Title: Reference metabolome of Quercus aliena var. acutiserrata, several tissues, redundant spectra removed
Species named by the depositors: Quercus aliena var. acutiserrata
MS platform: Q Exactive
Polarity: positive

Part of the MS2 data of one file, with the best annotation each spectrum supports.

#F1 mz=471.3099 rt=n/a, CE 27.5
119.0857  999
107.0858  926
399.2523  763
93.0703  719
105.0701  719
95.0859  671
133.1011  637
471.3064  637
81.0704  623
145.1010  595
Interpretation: Not annotated.

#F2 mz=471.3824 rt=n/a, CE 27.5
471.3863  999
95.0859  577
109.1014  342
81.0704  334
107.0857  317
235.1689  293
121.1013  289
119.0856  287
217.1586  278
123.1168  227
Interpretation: Peaks explained: 109.1014 C8H13+, 95.0859 C7H11+, 81.0704 C6H9+. Likely formula C31H50O3 ([M+H]+, ion C31H51O3+).

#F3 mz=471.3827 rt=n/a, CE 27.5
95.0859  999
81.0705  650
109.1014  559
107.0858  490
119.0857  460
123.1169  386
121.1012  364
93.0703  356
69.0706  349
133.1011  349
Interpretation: Assigned ions: 123.1169 C9H15+, 119.0857 C9H11+, 109.1014 C8H13+, 107.0858 C8H11+, 95.0859 C7H11+, 81.0705 C6H9+. Likely formula C31H50O3 ([M+H]+, ion C31H51O3+).

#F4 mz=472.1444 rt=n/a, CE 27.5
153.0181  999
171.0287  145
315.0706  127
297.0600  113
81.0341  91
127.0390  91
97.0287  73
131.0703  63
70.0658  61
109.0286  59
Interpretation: Peaks explained: 171.0287 C7H7O5+, 153.0181 C7H5O4+. The ion is C20H26NO12+. Class: Organooxygen compounds.

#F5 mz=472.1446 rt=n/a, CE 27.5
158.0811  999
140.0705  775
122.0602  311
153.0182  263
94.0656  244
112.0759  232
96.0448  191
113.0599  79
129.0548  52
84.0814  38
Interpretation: Fragments: 158.0811 C7H12NO3+, 153.0182 C7H5O4+, 129.0548 C6H9O3+, 113.0599 C6H9O2+. Tentative composition C20H26NO12+.

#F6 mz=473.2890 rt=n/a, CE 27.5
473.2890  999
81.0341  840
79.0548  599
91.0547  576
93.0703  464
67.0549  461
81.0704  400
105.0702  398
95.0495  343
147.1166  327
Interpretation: Fragment formulas: 81.0341 C5H5O+, 79.0548 C6H7+. The ion is C28H41O6+.

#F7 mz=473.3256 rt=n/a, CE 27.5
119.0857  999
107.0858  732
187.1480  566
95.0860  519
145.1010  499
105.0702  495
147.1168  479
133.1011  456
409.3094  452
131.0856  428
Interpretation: Main product ions: 119.0857 C9H11+, 107.0858 C8H11+. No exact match. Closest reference: Asiatic Acid, CC1CCC2(C(=O)O)CCC3(C)C(=CCC4C5(C)CC(O)C(O)C(C)(CO)C5CCC43C)C2C1C ([M+H-H2O]+ 471.3469), shifted by +1.9793 (+O -CH2). (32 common, 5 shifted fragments) Ion formula C29H45O5+. The scaffold is a hypothesis.

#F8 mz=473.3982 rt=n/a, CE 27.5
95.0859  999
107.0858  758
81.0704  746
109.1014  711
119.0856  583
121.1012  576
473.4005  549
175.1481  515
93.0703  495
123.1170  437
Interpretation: Fragment formulas: 109.1014 C8H13+, 107.0858 C8H11+, 95.0859 C7H11+, 81.0704 C6H9+. Likely formula C31H52O3 ([M+H]+, ion C31H53O3+).

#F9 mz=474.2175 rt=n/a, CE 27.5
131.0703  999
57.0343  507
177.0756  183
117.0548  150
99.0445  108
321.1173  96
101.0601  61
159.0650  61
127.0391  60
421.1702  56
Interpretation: Fragments: 131.0703 C6H11O3+, 57.0343 C3H5O+. Likely formula C18H32O13 ([M+NH4]+, ion C18H36NO13+).

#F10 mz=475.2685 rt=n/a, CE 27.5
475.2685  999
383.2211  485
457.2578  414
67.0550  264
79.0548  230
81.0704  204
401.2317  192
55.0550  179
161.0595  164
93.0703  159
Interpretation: Peaks explained: 457.2578 C27H37O6+, 383.2211 C24H31O4+, 79.0548 C6H7+, 67.0550 C5H7+. The ion is C27H39O7+.

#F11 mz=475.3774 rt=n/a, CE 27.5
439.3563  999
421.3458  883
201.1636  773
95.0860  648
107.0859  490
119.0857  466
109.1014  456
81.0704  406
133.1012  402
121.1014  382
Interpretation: Fragment formulas: 439.3563 C30H47O2+, 421.3458 C30H45O+, 201.1636 C15H21+, 119.0857 C9H11+, 107.0859 C8H11+, 95.0860 C7H11+. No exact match. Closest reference: cholic acid, CC(CCC(=O)O)C1CCC2C3C(O)CC4CC(O)CCC4(C)C3CC(O)C12C ([M+H-H2O]+ 391.2843), shifted by +84.0939 (+C6H12). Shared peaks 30, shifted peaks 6. That gives C30H51O4+. The link is tentative.

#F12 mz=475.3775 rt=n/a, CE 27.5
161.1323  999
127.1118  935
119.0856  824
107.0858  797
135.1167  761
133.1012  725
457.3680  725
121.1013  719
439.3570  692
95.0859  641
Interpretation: Fragment formulas: 161.1323 C12H17+, 127.1118 C8H15O+, 119.0856 C9H11+, 107.0858 C8H11+. Level 3: related to the [M+H]+ ion of Panaxadiol, CC1(C)CCCC(C)(C2CCC3(C)C2C(O)CC2C4(C)CCC(O)C(C)(C)C4CCC23C)O1, with +O -H2 (+13.9793 Da). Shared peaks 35, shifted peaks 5. Ion C30H51O4+, neutral C30H50O4. Reads as CH2 oxidized to a carbonyl. The scaffold is a hypothesis.

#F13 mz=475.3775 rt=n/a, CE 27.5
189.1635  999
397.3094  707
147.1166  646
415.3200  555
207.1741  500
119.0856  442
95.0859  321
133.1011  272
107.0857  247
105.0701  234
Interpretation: Fragment formulas: 207.1741 C14H23O+, 189.1635 C14H21+, 147.1166 C11H15+, 119.0856 C9H11+. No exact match. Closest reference: Protopanaxadiol, CC(C)=CCCC(C)(O)C1CCC2(C)C1C(O)CC1C3(C)CCC(O)C(C)(C)C3CCC12C ([M+H-H2O]+ 443.3884), shifted by +31.9898 (+O2). 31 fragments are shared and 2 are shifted. Ion formula C30H51O4+. The scaffold is a hypothesis.

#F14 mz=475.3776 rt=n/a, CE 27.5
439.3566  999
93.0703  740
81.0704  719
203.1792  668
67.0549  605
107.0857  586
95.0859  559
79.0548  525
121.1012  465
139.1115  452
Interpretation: Peaks explained: 439.3566 C30H47O2+, 93.0703 C7H9+. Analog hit: Panaxatriol | CC1(C)CCCC(C)(C2CCC3(C)C2C(O)CC2C4(C)CCC(O)C(C)(C)C4C(O)CC23C)O1 | [M+H-H2O]+ | delta +15.9949 | +O. 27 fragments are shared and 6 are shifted. That gives C30H51O4+. Reads as an extra oxygen (hydroxylated or oxidized form). The formula is firmer than the structure.

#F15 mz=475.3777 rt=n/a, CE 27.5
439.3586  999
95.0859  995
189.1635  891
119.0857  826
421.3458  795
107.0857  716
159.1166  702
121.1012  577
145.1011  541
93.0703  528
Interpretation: Fragment formulas: 439.3586 C30H47O2+, 189.1635 C14H21+, 95.0859 C7H11+. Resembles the [M+H-H2O]+ spectrum of Panaxatriol (CC1(C)CCCC(C)(C2CCC3(C)C2C(O)CC2C4(C)CCC(O)C(C)(C)C4C(O)CC23C)O1, m/z 459.3833); the precursor differs by +O. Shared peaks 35, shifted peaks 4. That gives C30H51O4+. Suggests an extra oxygen (hydroxylated or oxidized form). The link is tentative.

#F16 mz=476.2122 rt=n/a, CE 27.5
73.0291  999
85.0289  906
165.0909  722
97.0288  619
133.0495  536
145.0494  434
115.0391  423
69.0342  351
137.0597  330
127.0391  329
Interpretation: Fragment formulas: 165.0909 C10H13O2+, 145.0494 C6H9O4+, 133.0495 C5H9O4+, 97.0288 C5H5O2+, 85.0289 C4H5O2+, 73.0291 C3H5O2+. Likely formula C21H30O11 ([M+NH4]+, ion C21H34NO11+).
Structure candidates for C21H30O11 [M+NH4]+, most likely first: Gein, C=CCc1ccc(OC2OC(COC3OCC(O)C(O)C3O)C(O)C(O)C2O)c(OC)c1 44% | other 56%

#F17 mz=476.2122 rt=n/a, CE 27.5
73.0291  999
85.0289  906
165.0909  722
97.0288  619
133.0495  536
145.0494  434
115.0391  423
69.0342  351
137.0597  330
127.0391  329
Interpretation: Peaks explained: 165.0909 C10H13O2+, 85.0289 C4H5O2+, 73.0291 C3H5O2+. Likely formula C21H30O11 ([M+NH4]+, ion C21H34NO11+).
Structure candidates for C21H30O11 [M+NH4]+, most likely first: Gein, C=CCc1ccc(OC2OC(COC3OCC(O)C(O)C3O)C(O)C(O)C2O)c(OC)c1 44% | other 56%

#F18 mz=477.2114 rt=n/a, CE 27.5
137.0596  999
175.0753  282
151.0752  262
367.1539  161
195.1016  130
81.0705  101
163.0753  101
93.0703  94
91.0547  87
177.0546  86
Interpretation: Main product ions: 367.1539 C22H23O5+, 195.1016 C11H15O3+, 175.0753 C11H11O2+, 151.0752 C9H11O2+, 137.0596 C8H9O2+, 81.0705 C6H9+. The ion is C25H33O9+.

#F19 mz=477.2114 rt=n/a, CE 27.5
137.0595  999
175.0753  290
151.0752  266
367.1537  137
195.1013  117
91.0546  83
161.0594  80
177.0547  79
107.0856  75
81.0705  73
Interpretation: Assigned ions: 367.1537 C22H23O5+, 195.1013 C11H15O3+, 175.0753 C11H11O2+, 151.0752 C9H11O2+, 137.0595 C8H9O2+, 91.0546 C7H7+. The ion is C25H33O9+.

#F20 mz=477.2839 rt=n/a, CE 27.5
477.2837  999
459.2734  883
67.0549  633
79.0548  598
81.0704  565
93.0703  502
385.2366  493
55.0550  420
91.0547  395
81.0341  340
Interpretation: Peaks explained: 459.2734 C27H39O6+, 81.0704 C6H9+, 79.0548 C6H7+, 67.0549 C5H7+. The ion is C27H41O7+.

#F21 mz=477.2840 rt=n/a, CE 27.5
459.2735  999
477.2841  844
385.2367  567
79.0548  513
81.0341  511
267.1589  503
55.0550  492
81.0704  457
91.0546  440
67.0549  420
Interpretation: Main product ions: 459.2735 C27H39O6+, 385.2367 C24H33O4+, 81.0341 C5H5O+, 79.0548 C6H7+. The ion is C27H41O7+.

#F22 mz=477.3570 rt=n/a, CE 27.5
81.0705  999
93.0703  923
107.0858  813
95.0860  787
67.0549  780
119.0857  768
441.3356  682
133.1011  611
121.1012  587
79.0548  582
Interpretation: Fragments: 93.0703 C7H9+, 81.0705 C6H9+. The ion is C29H49O5+.

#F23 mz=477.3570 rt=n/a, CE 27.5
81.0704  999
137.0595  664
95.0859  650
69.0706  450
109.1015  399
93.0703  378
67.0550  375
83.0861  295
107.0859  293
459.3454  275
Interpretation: Fragment formulas: 137.0595 C8H9O2+, 81.0704 C6H9+. The ion is C29H49O5+.

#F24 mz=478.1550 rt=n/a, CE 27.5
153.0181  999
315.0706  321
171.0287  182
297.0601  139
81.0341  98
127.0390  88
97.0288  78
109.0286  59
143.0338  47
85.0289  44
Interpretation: Likely formula C19H24O13 ([M+NH4]+, ion C19H28NO13+).
Structure candidates for C19H24O13 [M+NH4]+, most likely first: O=C(OCC1OC(OC2C=CC(O)C(O)C2O)C(O)C(O)C1O)c1cc(O)c(O)c(O)c1 (in silico) 5% | CC(OC1OC(COC(=O)c2cc(O)c(O)c(O)c2)C(O)C(O)C1O)C1(O)CCOC1=O 3% | O=C(OCC1OC(OC2C(O)C=CC(O)C2O)C(O)C(O)C1O)c1cc(O)c(O)c(O)c1 (in silico) 3% | other 89%

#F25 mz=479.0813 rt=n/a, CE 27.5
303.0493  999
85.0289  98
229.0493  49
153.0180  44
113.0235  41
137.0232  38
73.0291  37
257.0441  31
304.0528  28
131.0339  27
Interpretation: Neutral losses: C6H8O6 (an anhydro-hexuronic acid) to 303.0493. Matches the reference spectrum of Quercetin-3-O-glucuronide. Formula C21H18O13, ion [M+H]+, structure O=C(O)C1OC(Oc2c(-c3ccc(O)c(O)c3)oc3cc(O)cc(O)c3c2=O)C(O)C(O)C1O. Regioisomers cannot be ruled out by MS2.

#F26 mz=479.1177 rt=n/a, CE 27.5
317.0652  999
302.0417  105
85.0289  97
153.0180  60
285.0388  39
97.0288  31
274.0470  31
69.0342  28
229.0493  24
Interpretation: Losses: C6H10O5 (an anhydrohexose) to 317.0652. Characteristic ions: 153.0180 flavonoid A-ring RDA ion (1,3A+). Isorhamnetin-3-O-glucoside, C22H22O12, [M+H]+, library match (level 2). SMILES c1(O)ccc(-c2oc3cc(O)cc(O)c3c(=O)c2OC2OC(CO)C(O)C(O)C2O)cc1OC Stereochemistry is not determined.

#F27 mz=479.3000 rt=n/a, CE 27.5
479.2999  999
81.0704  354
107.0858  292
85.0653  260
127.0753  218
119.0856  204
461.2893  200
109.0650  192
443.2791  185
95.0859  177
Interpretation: Peaks explained: 107.0858 C8H11+, 85.0653 C5H9O+, 81.0704 C6H9+. The ion is C27H43O7+.

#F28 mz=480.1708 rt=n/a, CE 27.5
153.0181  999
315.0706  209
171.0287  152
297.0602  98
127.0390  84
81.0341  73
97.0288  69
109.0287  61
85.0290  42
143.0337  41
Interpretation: Assigned ions: 315.0706 C13H15O9+, 171.0287 C7H7O5+, 153.0181 C7H5O4+. Likely formula C19H26O13 ([M+NH4]+, ion C19H30NO13+).

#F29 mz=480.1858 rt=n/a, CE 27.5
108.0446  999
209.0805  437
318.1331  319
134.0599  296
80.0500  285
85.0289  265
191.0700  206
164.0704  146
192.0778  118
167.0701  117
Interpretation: Fragment formulas: 318.1331 C17H20NO5+, 209.0805 C11H13O4+, 134.0599 C8H8NO+, 108.0446 C6H6NO+, 85.0289 C4H5O2+, 80.0500 C5H6N+. Tentative composition C23H30NO10+.

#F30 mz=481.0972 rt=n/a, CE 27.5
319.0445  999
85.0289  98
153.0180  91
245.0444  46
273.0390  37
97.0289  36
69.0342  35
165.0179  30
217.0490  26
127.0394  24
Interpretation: Peaks explained: 319.0445 C15H11O8+, 153.0180 C7H5O4+, 85.0289 C4H5O2+. [M+H]+ of Myricetin-3-O-galactoside (C21H20O13); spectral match. O=c1c(OC2OC(CO)C(O)C(O)C2O)c(-c2cc(O)c(O)c(O)c2)oc2cc(O)cc(O)c12 Regioisomers cannot be ruled out by MS2.

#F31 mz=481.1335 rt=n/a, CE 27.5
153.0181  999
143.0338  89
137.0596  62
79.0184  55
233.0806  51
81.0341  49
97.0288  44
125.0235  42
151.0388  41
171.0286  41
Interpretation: Fragment formulas: 153.0181 C7H5O4+, 143.0338 C6H7O4+, 137.0596 C8H9O2+, 79.0184 C5H3O+. Likely formula C22H24O12 ([M+H]+, ion C22H25O12+).

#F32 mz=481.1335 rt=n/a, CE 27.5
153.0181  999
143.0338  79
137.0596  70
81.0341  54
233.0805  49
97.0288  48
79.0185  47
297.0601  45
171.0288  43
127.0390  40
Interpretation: Fragments: 233.0805 C13H13O4+, 153.0181 C7H5O4+, 143.0338 C6H7O4+, 137.0596 C8H9O2+, 97.0288 C5H5O2+, 81.0341 C5H5O+. Likely formula C22H24O12 ([M+H]+, ion C22H25O12+).

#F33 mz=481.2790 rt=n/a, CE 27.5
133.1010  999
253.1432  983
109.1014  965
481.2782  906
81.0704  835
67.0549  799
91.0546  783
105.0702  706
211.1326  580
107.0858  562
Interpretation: The ion is C26H41O8+.

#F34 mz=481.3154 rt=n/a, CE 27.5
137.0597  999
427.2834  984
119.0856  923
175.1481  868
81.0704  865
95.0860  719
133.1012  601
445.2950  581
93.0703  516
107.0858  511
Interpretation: Fragments: 175.1481 C13H19+, 137.0597 C8H9O2+, 119.0856 C9H11+. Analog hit: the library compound | COC1OC(O)C2(CCC3(O2)C(C)CC2OC(=O)C4(C)CCCC3(C)C24)C1O | [M+H]+ | delta +84.0939 | +C6H12. 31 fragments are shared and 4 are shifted. That gives C27H44O7 ([M+H]+). The formula is firmer than the structure.

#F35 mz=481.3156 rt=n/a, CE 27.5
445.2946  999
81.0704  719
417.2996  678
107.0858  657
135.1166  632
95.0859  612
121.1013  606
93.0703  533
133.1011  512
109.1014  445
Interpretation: Best formula C27H44O7 as [M+H]+; not identified further.

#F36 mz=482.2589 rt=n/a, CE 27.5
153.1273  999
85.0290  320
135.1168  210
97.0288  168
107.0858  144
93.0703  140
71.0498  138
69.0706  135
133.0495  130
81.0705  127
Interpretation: Assigned ions: 153.1273 C10H17O+, 135.1168 C10H15+, 97.0288 C5H5O2+, 85.0290 C4H5O2+. Likely formula C21H36O11 ([M+NH4]+, ion C21H40NO11+).

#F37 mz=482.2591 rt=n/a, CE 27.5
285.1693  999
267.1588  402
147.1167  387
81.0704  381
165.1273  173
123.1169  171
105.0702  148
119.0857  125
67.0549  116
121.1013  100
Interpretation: Assigned ions: 285.1693 C15H25O5+, 165.1273 C11H17O+, 147.1167 C11H15+, 81.0704 C6H9+. Likely formula C21H36O11 ([M+NH4]+, ion C21H40NO11+).

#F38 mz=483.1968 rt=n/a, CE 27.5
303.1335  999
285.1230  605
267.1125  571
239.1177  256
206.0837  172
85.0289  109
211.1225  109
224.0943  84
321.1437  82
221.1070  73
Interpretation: Fragment formulas: 303.1335 C16H19N2O4+, 285.1230 C16H17N2O3+, 239.1177 C15H15N2O+. Likely formula C22H30N2O10 ([M+H]+, ion C22H31N2O10+).
